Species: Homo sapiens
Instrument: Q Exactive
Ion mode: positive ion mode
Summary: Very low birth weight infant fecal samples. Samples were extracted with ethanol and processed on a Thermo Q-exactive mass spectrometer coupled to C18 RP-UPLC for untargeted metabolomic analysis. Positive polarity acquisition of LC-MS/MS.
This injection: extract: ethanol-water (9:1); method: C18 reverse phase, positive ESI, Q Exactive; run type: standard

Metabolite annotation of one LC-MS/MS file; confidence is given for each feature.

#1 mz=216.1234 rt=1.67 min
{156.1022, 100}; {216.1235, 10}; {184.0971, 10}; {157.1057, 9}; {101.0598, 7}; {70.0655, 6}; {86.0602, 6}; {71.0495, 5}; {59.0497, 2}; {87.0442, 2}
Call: Likely formula C10H17NO4 ([M+H]+, ion C10H18NO4+).
Annotated peaks: 70.0655 C4H8N+ | 71.0495 C4H7O+ | 86.0602 C4H8NO+ | 101.0598 C5H9O2+ | 156.1022 C8H14NO2+ | 184.0971 C9H14NO3+ | 216.1235 C10H18NO4+ precursor

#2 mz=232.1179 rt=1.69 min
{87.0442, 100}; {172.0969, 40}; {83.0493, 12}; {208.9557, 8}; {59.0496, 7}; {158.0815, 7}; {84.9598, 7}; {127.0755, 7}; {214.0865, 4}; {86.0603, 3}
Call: Likely formula C10H17NO5 ([M+H]+, ion C10H18NO5+). Likely class: Carboxylic acids and derivatives.
Possible structures for C10H17NO5 [M+H]+ (probability): 2-[acetyl(2-acetyloxyethyl)amino]ethyl acetate, CC(=O)OCCN(CCOC(C)=O)C(C)=O: 0.31 | other: 0.69
Annotated peaks: 59.0496 C3H7O+ | 83.0493 C5H7O+ | 87.0442 C4H7O2+ | 127.0755 C7H11O2+ | 158.0815 C7H12NO3+ | 172.0969 C8H14NO3+

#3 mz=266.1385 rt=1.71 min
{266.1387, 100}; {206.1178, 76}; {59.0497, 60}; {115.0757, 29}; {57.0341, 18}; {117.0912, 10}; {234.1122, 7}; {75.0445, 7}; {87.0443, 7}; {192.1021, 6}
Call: The ion is C14H20NO4+.
Annotated peaks: 57.0341 C3H5O+ | 59.0497 C3H7O+ | 75.0445 C3H7O2+ | 87.0443 C4H7O2+ | 115.0757 C6H11O2+ | 117.0912 C6H13O2+ | 192.1021 C11H14NO2+ | 206.1178 C12H16NO2+ | 234.1122 C13H16NO3+ | 266.1387 C14H20NO4+ precursor

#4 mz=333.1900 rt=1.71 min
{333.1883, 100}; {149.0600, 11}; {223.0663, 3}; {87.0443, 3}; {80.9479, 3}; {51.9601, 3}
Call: Unassigned.

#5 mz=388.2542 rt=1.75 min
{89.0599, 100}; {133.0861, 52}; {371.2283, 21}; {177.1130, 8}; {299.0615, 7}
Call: C16H34O9, seen as [M+NH4]+; assigned to Octaethylene glycol, OCCOCCOCCOCCOCCOCCOCCOCCO. Likely class: Organooxygen compounds.
Possible structures for C16H34O9 [M+NH4]+ (probability): Octaethylene glycol, OCCOCCOCCOCCOCCOCCOCCOCCO: 0.90 | other: 0.10
Annotated peaks: 89.0599 C4H9O2+ (piece *CCOCCO) | 133.0861 C6H13O3+ (piece *CCOCCOCCO) | 177.1130 C8H17O4+ (piece *CCOCCOCCOCCO) | 371.2283 C16H35O9+

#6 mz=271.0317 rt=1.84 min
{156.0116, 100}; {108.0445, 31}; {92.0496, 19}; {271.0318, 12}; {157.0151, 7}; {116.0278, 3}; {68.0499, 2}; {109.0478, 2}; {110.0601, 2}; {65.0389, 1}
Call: [M+H]+, C9H10N4O2S2, Cc1nnc(NS(=O)(=O)c2ccc(N)cc2)s1, sulfamethizole [level 2].
Annotated peaks: 65.0389 C5H5+ | 92.0496 C6H6N+ (piece *c1ccc(N)cc1) | 108.0445 C6H6NO+ | 110.0601 C6H8NO+ | 116.0278 C3H6N3S+ | 156.0116 C6H6NO2S+ (piece *S(=O)(=O)c1ccc(N)cc1) | 271.0318 C9H11N4O2S2+ precursor

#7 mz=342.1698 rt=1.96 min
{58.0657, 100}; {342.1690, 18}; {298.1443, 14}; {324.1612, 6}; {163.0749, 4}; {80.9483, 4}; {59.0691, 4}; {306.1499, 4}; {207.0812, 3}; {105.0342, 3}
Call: The ion is C20H24NO4+.
Annotated peaks: 58.0657 C3H8N+ | 163.0749 C10H11O2+ | 298.1443 C18H20NO3+ | 324.1612 C20H22NO3+ | 342.1690 C20H24NO4+ precursor

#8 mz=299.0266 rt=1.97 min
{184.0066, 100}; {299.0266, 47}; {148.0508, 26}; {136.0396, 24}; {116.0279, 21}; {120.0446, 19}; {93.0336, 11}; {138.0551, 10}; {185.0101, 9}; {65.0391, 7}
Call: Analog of sulfamethizole (Cc1nnc(NS(=O)(=O)c2ccc(N)cc2)s1); mass difference +27.9949, +CO. Formula C10H10N4O3S2, [M+H]+. The scaffold is a hypothesis.
Annotated peaks: 65.0391 C5H5+ | 93.0336 C6H5O+ | 116.0279 C3H6N3S+ | 120.0446 C7H6NO+ | 136.0396 C7H6NO2+ | 138.0551 C7H8NO2+ | 148.0508 C7H6N3O+ | 184.0066 C7H6NO3S+ | 299.0266 C10H11N4O3S2+ precursor

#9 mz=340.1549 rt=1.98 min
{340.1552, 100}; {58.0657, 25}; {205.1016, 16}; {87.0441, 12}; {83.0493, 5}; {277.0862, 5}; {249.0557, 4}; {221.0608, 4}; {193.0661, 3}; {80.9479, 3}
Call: The ion is C20H22NO4+.
Annotated peaks: 58.0657 C3H8N+ | 83.0493 C5H7O+ | 87.0441 C4H7O2+ | 193.0661 C14H9O+ | 205.1016 C16H13+ | 221.0608 C15H9O2+ | 277.0862 C18H13O3+ | 340.1552 C20H22NO4+ precursor

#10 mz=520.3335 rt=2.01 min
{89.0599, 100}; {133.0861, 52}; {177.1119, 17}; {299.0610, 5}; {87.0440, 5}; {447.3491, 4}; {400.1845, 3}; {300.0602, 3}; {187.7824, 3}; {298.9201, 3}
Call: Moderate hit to undecaethylene glycol, OCCOCCOCCOCCOCCOCCOCCOCCOCCOCCOCCO; C22H46O12 as [M+NH4]+. The formula is firmer than the structure.
Annotated peaks: 87.0440 C4H7O2+ | 89.0599 C4H9O2+ | 133.0861 C6H13O3+ | 177.1119 C8H17O4+

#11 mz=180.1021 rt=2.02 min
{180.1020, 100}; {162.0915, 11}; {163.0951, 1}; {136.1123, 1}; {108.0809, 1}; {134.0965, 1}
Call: Likely formula C10H13NO2 ([M+H]+, ion C10H14NO2+).
Annotated peaks: 108.0809 C7H10N+ | 134.0965 C9H12N+ | 136.1123 C9H14N+ | 162.0915 C10H12NO+ | 180.1020 C10H14NO2+ precursor

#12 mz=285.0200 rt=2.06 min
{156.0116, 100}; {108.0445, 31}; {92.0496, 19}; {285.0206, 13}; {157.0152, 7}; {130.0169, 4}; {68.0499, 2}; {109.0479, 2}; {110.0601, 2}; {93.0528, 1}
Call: Sulfachloropyridazine, C10H9ClN4O2S, [M+H]+, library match (level 2). SMILES Nc1ccc(S(=O)(=O)Nc2ccc(Cl)nn2)cc1 Alternative with the same formula: Sulfaclozine (Nc1ccc(S(=O)(=O)Nc2cncc(Cl)n2)cc1).
Annotated peaks: 68.0499 C4H6N+ | 92.0496 C6H6N+ | 108.0445 C6H6NO+ | 110.0601 C6H8NO+ | 130.0169 C4H5ClN3+ | 156.0116 C6H6NO2S+ | 285.0206 C10H10ClN4O2S+ precursor

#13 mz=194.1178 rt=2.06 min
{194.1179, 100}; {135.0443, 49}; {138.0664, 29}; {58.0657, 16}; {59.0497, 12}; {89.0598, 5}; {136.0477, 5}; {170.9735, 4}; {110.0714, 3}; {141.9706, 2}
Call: The ion is C11H16NO2+.
Possible structures for C11H16NO2 [M]+ (probability): (4-carboxyphenyl)methyl-trimethylazanium, C[N+](C)(C)Cc1ccc(C(=O)O)cc1: 0.19 | (3-carboxyphenyl)methyl-trimethylazanium, C[N+](C)(C)Cc1cccc(C(=O)O)c1: 0.03 | other: 0.78
Annotated peaks: 58.0657 C3H8N+ | 59.0497 C3H7O+ | 135.0443 C8H7O2+ | 194.1179 C11H16NO2+ precursor

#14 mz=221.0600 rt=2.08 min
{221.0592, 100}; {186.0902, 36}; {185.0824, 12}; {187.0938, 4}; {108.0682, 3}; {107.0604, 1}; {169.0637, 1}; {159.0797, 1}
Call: Likely formula C10H9ClN4 ([M+H]+, ion C10H10ClN4+).
Possible structures for C10H9ClN4 [M+H]+ (probability): 4-N-(6-chloropyridazin-3-yl)benzene-1,4-diamine, Nc1ccc(Nc2ccc(Cl)nn2)cc1: 0.25 | 4-N-(5-chloropyrimidin-2-yl)benzene-1,4-diamine, Nc1ccc(Nc2ncc(Cl)cn2)cc1: 0.04 | Nc1ccc(Nc2nccc(Cl)n2)cc1 (in silico): 0.03 | other: 0.68
Annotated peaks: 185.0824 C10H9N4+ | 186.0902 C10H10N4+• | 221.0592 C10H10ClN4+ precursor

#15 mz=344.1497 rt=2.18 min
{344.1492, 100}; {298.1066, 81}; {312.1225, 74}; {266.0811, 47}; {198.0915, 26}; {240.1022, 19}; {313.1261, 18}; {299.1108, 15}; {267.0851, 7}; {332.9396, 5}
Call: Likely formula C19H21NO5 ([M+H]+, ion C19H22NO5+).
Annotated peaks: 198.0915 C13H12NO+ | 240.1022 C15H14NO2+ | 266.0811 C16H12NO3+ | 298.1066 C17H16NO4+ | 312.1225 C18H18NO4+ | 344.1492 C19H22NO5+ precursor

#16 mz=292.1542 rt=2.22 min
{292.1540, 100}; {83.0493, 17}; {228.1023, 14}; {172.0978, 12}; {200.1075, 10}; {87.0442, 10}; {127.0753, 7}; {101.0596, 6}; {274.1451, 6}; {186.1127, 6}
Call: The ion is C16H22NO4+.
Annotated peaks: 83.0493 C5H7O+ | 87.0442 C4H7O2+ | 101.0596 C5H9O2+ | 127.0753 C7H11O2+ | 172.0978 C8H14NO3+ | 186.1127 C9H16NO3+ | 200.1075 C13H14NO+ | 228.1023 C14H14NO2+ | 274.1451 C16H20NO3+ | 292.1540 C16H22NO4+ precursor

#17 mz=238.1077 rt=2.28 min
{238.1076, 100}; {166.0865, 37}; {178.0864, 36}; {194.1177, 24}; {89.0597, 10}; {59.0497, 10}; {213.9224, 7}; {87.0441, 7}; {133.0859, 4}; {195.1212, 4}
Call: The ion is C12H16NO4+.
Annotated peaks: 59.0497 C3H7O+ | 87.0441 C4H7O2+ | 89.0597 C4H9O2+ | 133.0859 C6H13O3+ | 166.0865 C9H12NO2+ | 178.0864 C10H12NO2+ | 194.1177 C11H16NO2+ | 238.1076 C12H16NO4+ precursor

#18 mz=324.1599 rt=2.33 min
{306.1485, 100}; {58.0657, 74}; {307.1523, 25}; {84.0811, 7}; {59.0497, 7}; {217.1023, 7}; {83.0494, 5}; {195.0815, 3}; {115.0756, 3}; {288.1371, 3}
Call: Likely formula C20H21NO3 ([M+H]+, ion C20H22NO3+).
Annotated peaks: 58.0657 C3H8N+ | 59.0497 C3H7O+ | 83.0494 C5H7O+ | 84.0811 C5H10N+ | 217.1023 C17H13+ | 306.1485 C20H20NO2+

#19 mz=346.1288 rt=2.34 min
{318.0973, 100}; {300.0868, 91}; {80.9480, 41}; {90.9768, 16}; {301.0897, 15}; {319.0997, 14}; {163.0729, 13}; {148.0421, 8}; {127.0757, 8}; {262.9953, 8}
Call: Likely formula C18H19NO6 ([M+H]+, ion C18H20NO6+).
Annotated peaks: 127.0757 C7H11O2+ | 300.0868 C16H14NO5+ | 318.0973 C16H16NO6+

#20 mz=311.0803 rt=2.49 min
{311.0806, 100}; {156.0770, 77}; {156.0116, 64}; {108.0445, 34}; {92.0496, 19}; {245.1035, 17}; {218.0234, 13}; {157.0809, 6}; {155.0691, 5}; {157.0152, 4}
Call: [M+H]+ of Sulfadimethoxine (C12H14N4O4S); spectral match. COc1cc(NS(=O)(=O)c2ccc(N)cc2)nc(OC)n1 Alternative with the same formula: Sulfadoxine (COc1ncnc(NS(=O)(=O)c2ccc(N)cc2)c1OC).
Annotated peaks: 92.0496 C6H6N+ | 108.0445 C6H6NO+ | 156.0116 C6H6NO2S+ | 156.0770 C6H10N3O2+ | 218.0234 C6H8N3O4S+ | 245.1035 C12H13N4O2+ | 311.0806 C12H15N4O4S+ precursor

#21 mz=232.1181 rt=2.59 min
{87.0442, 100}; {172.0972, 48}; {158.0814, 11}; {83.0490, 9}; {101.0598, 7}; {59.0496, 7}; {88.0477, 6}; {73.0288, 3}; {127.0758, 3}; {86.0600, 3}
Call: Likely formula C10H17NO5 ([M+H]+, ion C10H18NO5+). Likely class: Carboxylic acids and derivatives.
Possible structures for C10H17NO5 [M+H]+ (probability): 2-[acetyl(2-acetyloxyethyl)amino]ethyl acetate, CC(=O)OCCN(CCOC(C)=O)C(C)=O: 0.31 | other: 0.69
Annotated peaks: 59.0496 C3H7O+ | 83.0490 C5H7O+ | 87.0442 C4H7O2+ | 101.0598 C5H9O2+ | 158.0814 C7H12NO3+ | 172.0972 C8H14NO3+

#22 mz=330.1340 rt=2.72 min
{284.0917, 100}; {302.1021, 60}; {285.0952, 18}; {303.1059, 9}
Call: Likely formula C18H19NO5 ([M+H]+, ion C18H20NO5+).
Annotated peaks: 284.0917 C16H14NO4+ | 302.1021 C16H16NO5+

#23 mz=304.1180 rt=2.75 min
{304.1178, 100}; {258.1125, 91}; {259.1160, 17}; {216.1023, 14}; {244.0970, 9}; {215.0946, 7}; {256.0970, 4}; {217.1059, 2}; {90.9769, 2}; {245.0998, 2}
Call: Likely formula C16H17NO5 ([M+H]+, ion C16H18NO5+).
Annotated peaks: 216.1023 C13H14NO2+ | 244.0970 C14H14NO3+ | 258.1125 C15H16NO3+ | 304.1178 C16H18NO5+ precursor

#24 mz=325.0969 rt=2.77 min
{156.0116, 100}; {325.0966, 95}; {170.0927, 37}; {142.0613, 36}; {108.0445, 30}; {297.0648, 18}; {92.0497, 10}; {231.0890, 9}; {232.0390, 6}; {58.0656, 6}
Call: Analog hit: sulfacytine | CCn1ccc(NS(=O)(=O)c2ccc(N)cc2)nc1=O | [M+H]+ | delta +30.0106 | +CH2O. Ion C13H17N4O4S+, neutral C13H16N4O4S. The link is tentative.
Annotated peaks: 92.0497 C6H6N+ | 108.0445 C6H6NO+ | 142.0613 C5H8N3O2+ | 156.0116 C6H6NO2S+ | 170.0927 C7H12N3O2+ | 325.0966 C13H17N4O4S+ precursor

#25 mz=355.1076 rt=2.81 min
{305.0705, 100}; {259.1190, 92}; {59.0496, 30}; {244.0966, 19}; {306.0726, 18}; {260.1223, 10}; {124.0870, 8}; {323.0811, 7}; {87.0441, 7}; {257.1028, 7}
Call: Likely formula C14H18N4O5S ([M+H]+, ion C14H19N4O5S+).
Annotated peaks: 59.0496 C3H7O+ | 87.0441 C4H7O2+ | 124.0870 C6H10N3+ | 244.0966 C12H12N4O2+• | 257.1028 C13H13N4O2+ | 259.1190 C13H15N4O2+ | 305.0705 C13H13N4O3S+ | 323.0811 C13H15N4O4S+

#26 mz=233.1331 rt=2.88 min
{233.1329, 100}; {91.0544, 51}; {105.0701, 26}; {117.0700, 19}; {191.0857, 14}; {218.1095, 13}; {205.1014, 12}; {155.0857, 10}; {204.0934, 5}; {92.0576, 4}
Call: The ion is C18H17+.
Annotated peaks: 91.0544 C7H7+ | 105.0701 C8H9+ | 117.0700 C9H9+ | 155.0857 C12H11+ | 191.0857 C15H11+ | 205.1014 C16H13+ | 218.1095 C17H14+• | 233.1329 C18H17+ precursor

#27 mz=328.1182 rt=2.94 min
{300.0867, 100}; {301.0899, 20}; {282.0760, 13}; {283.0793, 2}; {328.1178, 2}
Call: Likely formula C18H17NO5 ([M+H]+, ion C18H18NO5+).
Annotated peaks: 282.0760 C16H12NO4+ | 300.0867 C16H14NO5+ | 328.1178 C18H18NO5+ precursor

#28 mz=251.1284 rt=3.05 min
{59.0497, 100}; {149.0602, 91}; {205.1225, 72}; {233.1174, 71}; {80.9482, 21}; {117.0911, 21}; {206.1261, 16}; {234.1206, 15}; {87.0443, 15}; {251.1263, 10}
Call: Likely formula C14H18O4 ([M+H]+, ion C14H19O4+). Likely class: Organooxygen compounds.
Possible structures for C14H18O4 [M+H]+ (probability): 5-(4-methoxy-3-methylphenyl)-3-methyl-5-oxopentanoic acid, COc1ccc(C(=O)CC(C)CC(=O)O)cc1C: 0.05 | 5-(4-methoxy-2-methylphenyl)-3-methyl-5-oxopentanoic acid, COc1ccc(C(=O)CC(C)CC(=O)O)c(C)c1: 0.03 | 5-(3-methoxy-4-methylphenyl)-3-methyl-5-oxopentanoic acid, COc1cc(C(=O)CC(C)CC(=O)O)ccc1C: 0.03 | other: 0.89
Annotated peaks: 59.0497 C3H7O+ | 87.0443 C4H7O2+ | 117.0911 C6H13O2+ | 149.0602 C9H9O2+ | 205.1225 C13H17O2+ | 233.1174 C14H17O3+ | 251.1263 C14H19O4+ precursor

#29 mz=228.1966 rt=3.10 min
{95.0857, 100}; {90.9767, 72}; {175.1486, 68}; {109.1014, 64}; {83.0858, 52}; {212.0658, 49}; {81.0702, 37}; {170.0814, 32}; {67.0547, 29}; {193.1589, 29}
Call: The ion is C13H26NO2+.
Annotated peaks: 67.0547 C5H7+ | 81.0702 C6H9+ | 83.0858 C6H11+ | 95.0857 C7H11+ | 109.1014 C8H13+ | 175.1486 C13H19+ | 193.1589 C13H21O+

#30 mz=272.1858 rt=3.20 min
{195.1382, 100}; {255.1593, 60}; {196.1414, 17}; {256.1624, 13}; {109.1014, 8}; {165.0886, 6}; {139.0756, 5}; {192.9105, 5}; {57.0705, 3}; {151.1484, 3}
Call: Likely formula C14H22O4 ([M+NH4]+, ion C14H26NO4+).
Possible structures for C14H22O4 [M+NH4]+ (probability): CCC1(C(C)C)OC(=O)C(=C(C)OC(C)=O)C1C: 0.17 | CC(C)(C)CC(C)(C)C1=CC(=O)OC1CC(=O)O: 0.06 | CCC1(CC)OC(=O)C(=C(C)OC(C)=O)C1(C)C: 0.05 | other: 0.72
Annotated peaks: 109.1014 C8H13+ | 139.0756 C8H11O2+ | 195.1382 C12H19O2+ | 255.1593 C14H23O4+

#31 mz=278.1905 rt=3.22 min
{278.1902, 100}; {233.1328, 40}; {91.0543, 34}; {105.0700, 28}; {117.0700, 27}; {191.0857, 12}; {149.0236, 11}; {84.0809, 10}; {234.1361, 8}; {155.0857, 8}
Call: The ion is C20H24N+. Likely class: Dibenzocycloheptenes.
Annotated peaks: 84.0809 C5H10N+ | 91.0543 C7H7+ | 105.0700 C8H9+ | 117.0700 C9H9+ | 155.0857 C12H11+ | 191.0857 C15H11+ | 233.1328 C18H17+ | 278.1902 C20H24N+ precursor

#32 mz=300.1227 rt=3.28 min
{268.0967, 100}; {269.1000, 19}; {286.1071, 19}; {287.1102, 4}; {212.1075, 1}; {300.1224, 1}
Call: Likely formula C17H17NO4 ([M+H]+, ion C17H18NO4+). Likely class: Coumarins and derivatives.
Possible structures for C17H17NO4 [M+H]+ (probability): COC(=O)c1cc2cc3c4c(c2oc1=O)CCCN4CCC3 (in silico): 0.20 | other: 0.80
Annotated peaks: 268.0967 C16H14NO3+ | 286.1071 C16H16NO4+ | 300.1224 C17H18NO4+ precursor

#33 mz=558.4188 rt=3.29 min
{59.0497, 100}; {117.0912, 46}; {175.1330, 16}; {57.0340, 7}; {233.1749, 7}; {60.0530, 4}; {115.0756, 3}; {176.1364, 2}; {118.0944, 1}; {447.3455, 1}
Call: C27H56O10, seen as [M+NH4]+; assigned to PPG (9), CC(O)COC(C)COC(C)COC(C)COC(C)COC(C)COC(C)COC(C)COC(C)CO.
Possible structures for C27H56O10 [M+NH4]+ (probability): PPG (9), CC(O)COC(C)COC(C)COC(C)COC(C)COC(C)COC(C)COC(C)COC(C)CO: 0.97 | other: 0.03
Annotated peaks: 57.0340 C3H5O+ | 59.0497 C3H7O+ | 117.0912 C6H13O2+ | 175.1330 C9H19O3+ | 233.1749 C12H25O4+

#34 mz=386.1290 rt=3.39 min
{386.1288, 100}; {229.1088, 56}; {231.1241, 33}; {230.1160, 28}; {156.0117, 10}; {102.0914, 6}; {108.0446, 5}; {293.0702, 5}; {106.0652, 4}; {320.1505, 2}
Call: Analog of Sulfapyrazole (Cc1cc(NS(=O)(=O)c2ccc(N)cc2)n(-c2ccccc2)n1); mass difference +57.0215, +C2H3NO. That gives C18H19N5O3S ([M+H]+). The link is tentative.
Annotated peaks: 106.0652 C7H8N+ | 108.0446 C6H6NO+ | 156.0117 C6H6NO2S+ | 229.1088 C12H13N4O+ | 230.1160 C12H14N4O+• | 231.1241 C12H15N4O+ | 293.0702 C12H13N4O3S+ | 386.1288 C18H20N5O3S+ precursor

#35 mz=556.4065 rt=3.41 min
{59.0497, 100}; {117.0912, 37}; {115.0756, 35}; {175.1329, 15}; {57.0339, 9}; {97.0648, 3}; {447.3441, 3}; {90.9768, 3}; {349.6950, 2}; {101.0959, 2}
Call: Likely formula C27H54O10 ([M+NH4]+, ion C27H58NO10+). Likely class: Organooxygen compounds.
Possible structures for C27H54O10 [M+NH4]+ (probability): CC(O)COC(C)COC(C)COC(C)COC(C)COC(C)COC(C)COC(C)COCC1CO1 (in silico): 0.11 | CC(CO)OCC(C)OCC(C)OCC(C)OCC(C)OCC(C)OCC(C)OCC(C)OCC1CO1 (in silico): 0.03 | other: 0.86
Annotated peaks: 57.0339 C3H5O+ | 59.0497 C3H7O+ | 115.0756 C6H11O2+ | 117.0912 C6H13O2+ | 175.1329 C9H19O3+

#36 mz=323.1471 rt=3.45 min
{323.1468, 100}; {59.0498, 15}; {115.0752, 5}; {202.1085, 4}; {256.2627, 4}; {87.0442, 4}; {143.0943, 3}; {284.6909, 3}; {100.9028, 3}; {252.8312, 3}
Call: Likely formula C15H24O6 ([M+Na]+, ion C15H24NaO6+). This ion alone may not settle the call.
Annotated peaks: 59.0498 C3H7O+ | 87.0442 C4H7O2+ | 115.0752 C6H11O2+ | 323.1468 C15H24NaO6+ precursor

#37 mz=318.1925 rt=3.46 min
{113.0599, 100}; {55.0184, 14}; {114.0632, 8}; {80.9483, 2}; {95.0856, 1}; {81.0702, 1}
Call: Likely formula C15H24O6 ([M+NH4]+, ion C15H28NO6+).
Possible structures for C15H24O6 [M+NH4]+ (probability): 2-[2-(2-prop-2-enoyloxypropoxy)propoxy]propyl prop-2-enoate, C=CC(=O)OCC(C)OCC(C)OCC(C)OC(=O)C=C: 0.23 | C=CC(=O)OCC(C)OCC(C)OC(C)COC(=O)C=C: 0.13 | C=CC(=O)OC(C)COCC(C)OCC(C)OC(=O)C=C: 0.08 | C=CC(=O)OCC(C)OC(C)COCC(C)OC(=O)C=C: 0.03 | 3-[3-(3-prop-2-enoyloxypropoxy)propoxy]propyl prop-2-enoate, C=CC(=O)OCCCOCCCOCCCOC(=O)C=C: 0.03 | other: 0.50
Annotated peaks: 55.0184 C3H3O+ | 113.0599 C6H9O2+

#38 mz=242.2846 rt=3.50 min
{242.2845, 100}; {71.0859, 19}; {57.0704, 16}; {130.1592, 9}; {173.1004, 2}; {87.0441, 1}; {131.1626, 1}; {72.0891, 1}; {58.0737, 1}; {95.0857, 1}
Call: The ion is C16H36N+. Likely class: Organonitrogen compounds.
Annotated peaks: 57.0704 C4H9+ | 71.0859 C5H11+ | 130.1592 C8H20N+ | 242.2845 C16H36N+ precursor
